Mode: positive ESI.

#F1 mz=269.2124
57.069;7.6 C4H9+
79.054;5.7 C6H7+
109.099;4.8
123.117;4.0 C9H15+
141.127;30.2 C9H17O+
183.137;26.1 C11H19O2+
223.205;100.0 C15H27O+
233.190;6.3 C16H25O+
251.203;9.1
269.210;5.0 precursor
ID: C16H29O3+; most likely C16H28O3 as [M+H]+. No structure assigned. (p = 0.79). Observed at 7.4 min.

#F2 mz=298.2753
43.053;34.4 C3H7+
55.054;100.0 C4H7+
57.069;27.1 C4H9+
67.053;44.8 C5H7+
69.069;34.1 C5H9+
79.053;27.1 C6H7+
81.070;42.4 C6H9+
83.085;23.5 C6H11+
91.053;15.4
95.085;26.4 C7H11+
ID: Ion formula C18H36NO2+; adduct and structure open. (p = 1.00). Observed at 7.7 min.

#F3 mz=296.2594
67.054;12.3 C5H7+
95.084;11.9 C7H11+
123.118;13.0
151.149;11.2
165.127;16.2 C11H17O+
167.144;11.9
181.121;12.3 C11H17O2+
261.221;26.7 C18H29O+
279.232;100.0 C18H31O2+
296.259;33.8 precursor
ID: Ion formula C18H34NO2+; adduct and structure open. (p = 0.99). Observed at 7.2 min.

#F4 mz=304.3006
58.065;18.9 C3H8N+
65.039;3.5 C5H5+
71.073;4.0
91.054;72.2 C7H7+
165.091;5.7
178.965;4.0
201.162;2.4
212.238;78.4 C14H30N+
233.102;2.9
304.300;100.0 precursor
ID: [M]+ of C21H38N: Benzododecinium, CCCCCCCCCCCC[N+](C)(C)Cc1ccccc1, or an isomer much like it. (p = 0.94). Observed at 7.3 min.
Ranked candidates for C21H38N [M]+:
  0.94 Benzododecinium, CCCCCCCCCCCC[N+](C)(C)Cc1ccccc1
  0.06 other

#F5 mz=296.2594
41.038;30.2 C3H5+
43.053;54.9 C3H7+
55.053;42.5 C4H7+
57.033;15.6 C3H5O+
57.069;100.0 C4H9+
67.054;14.7 C5H7+
69.069;20.1 C5H9+
71.085;18.9 C5H11+
81.070;17.9 C6H9+
93.070;14.1 C7H9+
ID: Ion formula C18H34NO2+; adduct and structure open. (p = 0.99). Observed at 7.3 min.

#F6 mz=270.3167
41.038;35.0 C3H5+
43.053;100.0 C3H7+
44.050;5.0 C2H6N+
46.064;60.8 C2H8N+
55.053;6.5 C4H7+
57.011;5.1
57.069;55.6 C4H9+
67.054;3.3
71.085;6.2 C5H11+
76.951;5.1
ID: Ion formula C18H40N+; adduct and structure open. (p = 1.00). Observed at 7.5 min.

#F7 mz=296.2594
41.038;44.3 C3H5+
43.054;79.3 C3H7+
55.018;83.1 C3H3O+
55.053;79.1 C4H7+
57.069;37.9 C4H9+
67.054;100.0 C5H7+
69.069;69.2 C5H9+
79.053;67.1 C6H7+
83.085;43.7 C6H11+
149.906;30.1
ID: Ion formula C18H34NO2+; adduct and structure open. (p = 0.99). Observed at 7.4 min.

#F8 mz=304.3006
41.037;5.8
43.053;36.8 C3H7+
53.038;5.4 C4H5+
55.054;5.7 C4H7+
57.069;31.6 C4H9+
73.012;4.0
80.049;100.0 C5H6N+
ID: [M]+ of C21H38N: Cetylpyridinium, CCCCCCCCCCCCCCCC[n+]1ccccc1, or an isomer much like it. (p = 0.94). Observed at 7.7 min.
Ranked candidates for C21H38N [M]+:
  0.94 Cetylpyridinium, CCCCCCCCCCCCCCCC[n+]1ccccc1
  0.06 other

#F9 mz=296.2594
43.053;20.4 C3H7+
57.069;100.0 C4H9+
67.053;33.3 C5H7+
69.069;12.1 C5H9+
71.085;71.4 C5H11+
81.070;44.1 C6H9+
123.117;12.1 C9H15+
141.127;36.9 C9H17O+
183.138;15.4 C11H19O2+
251.239;11.5
ID: Ion formula C18H34NO2+; adduct and structure open. (p = 1.00). Observed at 7.3 min.

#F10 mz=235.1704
41.038;40.4 C3H5+
57.069;100.0 C4H9+
82.979;13.3
107.048;7.4 C7H7O+
123.045;12.1
ID: C15H23O2+; most likely C15H22O2 as [M+H]+. No structure assigned. (p = 0.98). Observed at 7.5 min.
Ranked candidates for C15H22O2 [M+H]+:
  0.19 3,5-Ditert-butyl-4-hydroxybenzaldehyde, CC(C)(C)c1cc(C=O)cc(C(C)(C)C)c1O
  0.08 3,5-Di-tert-butylsalicylaldehyde, CC(C)(C)c1cc(C=O)c(O)c(C(C)(C)C)c1
  0.73 other

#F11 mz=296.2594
43.053;39.4 C3H7+
55.017;46.9 C3H3O+
55.053;100.0 C4H7+
57.069;49.9 C4H9+
67.053;40.3 C5H7+
79.054;77.3 C6H7+
81.070;43.0 C6H9+
95.085;33.2 C7H11+
107.086;30.3 C8H11+
121.101;37.9 C9H13+
ID: Ion formula C18H34NO2+; adduct and structure open. (p = 0.99). Observed at 7.5 min.

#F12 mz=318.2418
57.069;13.3 C4H9+
60.044;100.0 C2H6NO+
60.072;3.6
131.085;52.1 C10H11+
145.017;29.5
187.109;40.7 C11H16NaO+
216.812;46.0
ID: Ion formula C18H33NNaO2+; adduct and structure open. Another ion of the same compound would help confirm this. (p = 0.95). Observed at 7.4 min.

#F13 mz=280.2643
43.053;25.0
51.022;40.4
55.053;57.3 C4H7+
56.965;61.7
69.069;100.0 C5H9+
79.054;90.9 C6H7+
ID: Ion formula C18H34NO+; adduct and structure open. (p = 0.99). Observed at 7.7 min.

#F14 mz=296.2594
57.069;100.0 C4H9+
67.054;49.2 C5H7+
71.085;23.9 C5H11+
81.070;42.8 C6H9+
83.049;22.5 C5H7O+
93.069;18.5 C7H9+
95.084;40.0
107.086;22.6 C8H11+
109.101;31.9 C8H13+
127.110;20.5
ID: Ion formula C18H34NO2+; adduct and structure open. (p = 0.99). Observed at 7.3 min.

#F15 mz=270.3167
41.038;37.3 C3H5+
43.054;100.0 C3H7+
46.065;51.6 C2H8N+
55.054;12.3 C4H7+
57.070;50.3 C4H9+
58.073;6.3
71.085;10.7 C5H11+
79.054;7.4
80.058;8.6
91.053;9.4
ID: Ion formula C18H40N+; adduct and structure open. (p = 1.00). Observed at 7.5 min.

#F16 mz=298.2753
43.017;32.2 C2H3O+
55.053;45.5 C4H7+
57.069;78.3 C4H9+
69.069;49.1 C5H9+
81.070;83.8 C6H9+
95.085;100.0 C7H11+
97.101;39.4 C7H13+
109.102;73.0 C8H13+
161.132;34.9 C12H17+
245.228;23.7
ID: Ion formula C18H36NO2+; adduct and structure open. (p = 1.00). Observed at 7.7 min.

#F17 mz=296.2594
41.037;44.6
43.053;38.1
55.017;39.5 C3H3O+
55.053;100.0 C4H7+
67.053;91.9 C5H7+
79.054;80.4 C6H7+
84.053;45.9
93.069;46.9 C7H9+
117.069;23.3 C9H9+
166.078;24.1
ID: Ion formula C18H34NO2+; adduct and structure open. (p = 0.99). Observed at 7.7 min.

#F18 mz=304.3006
41.038;7.7 C3H5+
43.053;48.2 C3H7+
53.038;5.4 C4H5+
57.069;24.9 C4H9+
80.049;100.0 C5H6N+
ID: [M]+ of C21H38N: Cetylpyridinium, CCCCCCCCCCCCCCCC[n+]1ccccc1, or an isomer much like it. (p = 0.93). Observed at 7.8 min.
Ranked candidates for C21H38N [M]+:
  0.93 Cetylpyridinium, CCCCCCCCCCCCCCCC[n+]1ccccc1
  0.07 other

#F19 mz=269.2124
43.053;33.3 C3H7+
57.069;50.8 C4H9+
67.053;21.2 C5H7+
71.085;69.9 C5H11+
79.054;28.0 C6H7+
81.070;50.8 C6H9+
121.101;18.8 C9H13+
135.115;20.2 C10H15+
141.128;20.5
223.205;100.0 C15H27O+
ID: Ion formula C16H29O3+; adduct and structure open. (p = 0.98). Observed at 7.4 min.

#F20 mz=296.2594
57.069;40.3 C4H9+
79.054;35.4 C6H7+
81.070;100.0 C6H9+
95.085;63.4 C7H11+
97.101;45.6 C7H13+
109.100;46.4
133.100;83.8
137.132;36.9 C10H17+
149.133;70.7 C11H17+
163.147;49.9 C12H19+
ID: Ion formula C18H34NO2+; adduct and structure open. (p = 0.99). Observed at 7.6 min.

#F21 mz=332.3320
58.065;15.1 C3H8N+
91.053;34.8 C7H7+
109.101;1.0
119.086;6.0 C9H11+
136.107;1.6
240.268;19.0 C16H34N+
250.829;1.9
332.331;100.0 precursor
ID: Ion formula C23H42N+; adduct and structure open. (p = 1.00). Observed at 7.8 min.

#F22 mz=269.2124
41.038;40.0 C3H5+
43.054;100.0 C3H7+
57.069;71.7 C4H9+
71.085;41.3 C5H11+
79.054;33.3 C6H7+
81.070;54.9 C6H9+
85.101;27.2
93.069;27.3 C7H9+
95.086;29.8 C7H11+
121.101;37.5 C9H13+
ID: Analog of Sclareolide (CC1(C)CCCC2(C)C1CCC1(C)OC(=O)CC12); mass difference +18.0106, +H2O. That gives C16H29O3+. The link is tentative. Observed at 7.5 min.

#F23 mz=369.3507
70.064;15.9 C4H8N+
87.091;4.7 C4H11N2+
88.075;32.8 C4H10NO+
351.254;4.5
351.337;100.0 C22H43N2O+
352.185;3.5
369.346;11.5 precursor
ID: Ion formula C22H45N2O2+; adduct and structure open. (p = 1.00). Observed at 7.2 min.

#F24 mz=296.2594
41.038;31.0 C3H5+
43.053;38.3 C3H7+
55.017;72.8 C3H3O+
55.054;100.0 C4H7+
57.069;50.0 C4H9+
67.053;30.8 C5H7+
69.069;58.5 C5H9+
79.054;40.9 C6H7+
81.069;32.6 C6H9+
95.085;22.8 C7H11+
ID: Ion formula C18H34NO2+; adduct and structure open. (p = 0.99). Observed at 7.4 min.

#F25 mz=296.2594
57.069;25.7 C4H9+
95.084;19.6 C7H11+
109.100;18.0 C8H13+
127.111;31.0 C8H15O+
169.124;15.3
223.170;13.7
251.238;14.7
278.249;13.4
279.232;100.0 C18H31O2+
296.257;40.6 precursor
ID: Ion formula C18H34NO2+; adduct and structure open. (p = 0.99). Observed at 7.3 min.

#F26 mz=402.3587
57.069;13.6 C4H9+
71.085;4.2 C5H11+
269.250;7.2
283.262;100.0 C18H35O2+
284.263;10.4
356.316;3.5
402.357;50.9 precursor
ID: Ion formula C23H48NO4+; adduct and structure open. (p = 0.99). Observed at 7.5 min.
Ranked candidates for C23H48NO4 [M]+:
  0.37 2-hexadecanoyloxyethyl-bis(2-hydroxyethyl)-methylazanium, CCCCCCCCCCCCCCCC(=O)OCC[N+](C)(CCO)CCO
  0.63 other

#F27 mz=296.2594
43.017;10.2 C2H3O+
43.053;27.6 C3H7+
55.054;32.7 C4H7+
57.069;100.0 C4H9+
67.053;10.7 C5H7+
79.054;12.4 C6H7+
81.070;10.6 C6H9+
93.069;14.2 C7H9+
95.084;8.7 C7H11+
119.085;9.1 C9H11+
ID: Ion formula C18H34NO2+; adduct and structure open. (p = 0.99). Observed at 7.3 min.

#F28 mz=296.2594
55.053;52.5 C4H7+
67.054;87.0 C5H7+
69.070;99.2 C5H9+
81.070;100.0 C6H9+
83.086;91.7 C6H11+
93.069;73.2 C7H9+
95.084;60.4 C7H11+
107.084;85.8
121.101;78.3 C9H13+
135.116;56.7 C10H15+
ID: Ion formula C18H34NO2+; adduct and structure open. (p = 1.00). Observed at 7.5 min.

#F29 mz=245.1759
57.069;29.6 C4H9+
87.043;18.9 C4H7O2+
115.038;100.0 C5H7O3+
171.101;4.3 C9H15O3+
189.113;5.0
227.881;4.7
ID: C13H25O4+; most likely C13H24O4 as [M+H]+. No structure assigned. (p = 0.97). Observed at 7.4 min.
Ranked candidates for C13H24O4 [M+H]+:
  0.13 dibutyl pentanedioate, CCCCOC(=O)CCCC(=O)OCCCC
  0.04 bis(2-methylpropyl) pentanedioate, CC(C)COC(=O)CCCC(=O)OCC(C)C
  0.83 other

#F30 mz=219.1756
41.038;83.3 C3H5+
57.069;100.0 C4H9+
79.054;5.1 C6H7+
81.070;58.4 C6H9+
91.053;30.3 C7H7+
105.066;6.4
123.079;5.3 C8H11O+
131.085;58.3 C10H11+
145.062;10.8
189.128;27.1
ID: Ion formula C15H23O+; adduct and structure open. (p = 0.99). Observed at 7.7 min.

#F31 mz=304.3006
41.038;4.7 C3H5+
43.053;33.4 C3H7+
57.069;30.9 C4H9+
80.049;100.0 C5H6N+
ID: [M]+ of C21H38N: Cetylpyridinium, CCCCCCCCCCCCCCCC[n+]1ccccc1, or an isomer much like it. (p = 0.95). Observed at 7.8 min.
Ranked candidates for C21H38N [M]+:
  0.95 Cetylpyridinium, CCCCCCCCCCCCCCCC[n+]1ccccc1
  0.05 other

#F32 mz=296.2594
55.017;26.4 C3H3O+
57.069;100.0 C4H9+
69.069;69.0 C5H9+
71.086;70.6 C5H11+
81.070;36.9 C6H9+
95.084;58.5 C7H11+
97.065;49.5 C6H9O+
149.095;28.4 C10H13O+
153.126;40.1 C10H17O+
251.236;32.4 C17H31O+
ID: Ion formula C18H34NO2+; adduct and structure open. (p = 1.00). Observed at 7.4 min.

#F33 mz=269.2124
57.069;31.2 C4H9+
69.069;32.7 C5H9+
71.085;43.0 C5H11+
81.069;37.9 C6H9+
95.085;40.7 C7H11+
97.065;85.4 C6H9O+
121.101;64.3 C9H13+
135.116;30.9 C10H15+
155.143;100.0 C10H19O+
205.196;29.3
ID: Ion formula C16H29O3+; adduct and structure open. (p = 0.99). Observed at 7.5 min.

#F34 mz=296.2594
95.085;27.4 C7H11+
123.118;16.9
135.116;31.6 C10H15+
137.132;16.4 C10H17+
156.101;22.5 C8H14NO2+
233.226;78.2 C17H29+
243.210;29.9 C18H27+
261.221;31.1 C18H29O+
279.232;100.0 C18H31O2+
296.257;76.6 precursor
ID: Ion formula C18H34NO2+; adduct and structure open. (p = 1.00). Observed at 7.5 min.

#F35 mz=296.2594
41.038;29.5 C3H5+
43.053;31.1 C3H7+
55.018;54.9 C3H3O+
55.053;100.0 C4H7+
67.053;39.3 C5H7+
69.069;54.9 C5H9+
79.054;32.6 C6H7+
81.070;33.5 C6H9+
93.070;34.9 C7H9+
95.084;23.8 C7H11+
ID: Ion formula C18H34NO2+; adduct and structure open. (p = 0.99). Observed at 7.5 min.

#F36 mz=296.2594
67.054;100.0 C5H7+
71.086;51.9 C5H11+
93.069;46.7 C7H9+
99.080;23.0 C6H11O+
113.095;24.5 C7H13O+
133.099;19.0
145.100;21.3
155.105;16.2
161.132;20.2 C12H17+
243.208;17.9
ID: Ion formula C18H34NO2+; adduct and structure open. (p = 0.99). Observed at 7.2 min.

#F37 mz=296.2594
55.017;34.9 C3H3O+
57.069;87.2 C4H9+
67.053;100.0 C5H7+
69.069;52.3 C5H9+
81.070;54.1 C6H9+
95.085;48.1 C7H11+
107.085;47.1 C8H11+
121.101;34.1 C9H13+
141.127;35.7 C9H17O+
153.126;58.9 C10H17O+
ID: Ion formula C18H34NO2+; adduct and structure open. (p = 1.00). Observed at 7.4 min.

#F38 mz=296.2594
71.085;15.5 C5H11+
81.070;19.7 C6H9+
93.069;15.2 C7H9+
95.086;18.0 C7H11+
141.127;27.5 C9H17O+
153.127;24.4 C10H17O+
233.228;49.8
261.222;19.5
279.232;100.0 C18H31O2+
296.259;67.5 precursor
ID: Ion formula C18H34NO2+; adduct and structure open. (p = 0.97). Observed at 7.4 min.

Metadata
MS platform: 6545 Q-TOF LC/MS
Run type: blank
Data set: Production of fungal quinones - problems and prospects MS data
